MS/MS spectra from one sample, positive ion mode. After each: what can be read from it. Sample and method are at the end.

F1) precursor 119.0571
92.048:11[C6H6N+ loss of HCN] 93.051:1 102.032:1[C7H4N+ loss of NH3] 119.061:100[C7H7N2+ (precursor)]
What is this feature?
C7H7N2+; most likely C7H6N2 as [M+H]+. No structure assigned. Estimated probability 0.90. tR 0.4 min.
Candidates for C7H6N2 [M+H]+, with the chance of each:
  Indazole, c1ccc2[nH]ncc2c1, p=7%
  7-Azaindole, c1cnc2[nH]ccc2c1, p=4%
  none of these, p=89%

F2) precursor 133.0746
92.049:21[C6H6N+ loss of C2H3N] 93.053:2 118.053:6 131.061:4 133.078:100[C8H9N2+ (precursor)]
What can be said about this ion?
The ion is C8H9N2+. Estimated probability 1.00. tR 0.5 min.

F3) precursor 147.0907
104.049:5[C7H6N+ loss of C2H5N] 119.060:27[C7H7N2+ loss of C2H4] 131.062:74 132.070:100 133.072:17 147.093:65[C9H11N2+ (precursor)]
What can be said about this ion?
The ion is C9H11N2+. Estimated probability 1.00. tR 0.6 min.

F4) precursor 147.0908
104.049:5[C7H6N+ loss of C2H5N] 119.061:23[C7H7N2+ loss of C2H4] 131.062:75 132.070:100 133.072:16 147.093:68[C9H11N2+ (precursor)]
Which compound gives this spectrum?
The ion is C9H11N2+. Estimated probability 1.00. tR 0.6 min.

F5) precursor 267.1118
119.061:43[C7H7N2+] 131.061:17 133.074:25[C8H9N2+] 145.072:24 149.024:39 171.094:18[C11H11N2+ loss of C5H4O2] 179.109:26 203.106:100 209.078:27 210.080:20 233.070:18[C15H9N2O+ loss of CH6O] 234.085:23 235.107:17 249.066:21 249.104:69[C16H13N2O+ loss of H2O] 250.107:19 258.094:18 259.087:16
Best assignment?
Best formula C16H14N2O2 as [M+H]+; not identified further. tR 4.1 min.

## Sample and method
Instrument: impact
Preparation in this study: Sea surface water extracted on C18 or carbon solid phase; aerosol collected as sea spray; injections of 5-20 uL; reversed-phase LC on Bruker maXis Impact QTOF.
Sample metadata: material: sea spray aerosol; extract: aerosol headspace collection; method: injection 10 uL
Dataset: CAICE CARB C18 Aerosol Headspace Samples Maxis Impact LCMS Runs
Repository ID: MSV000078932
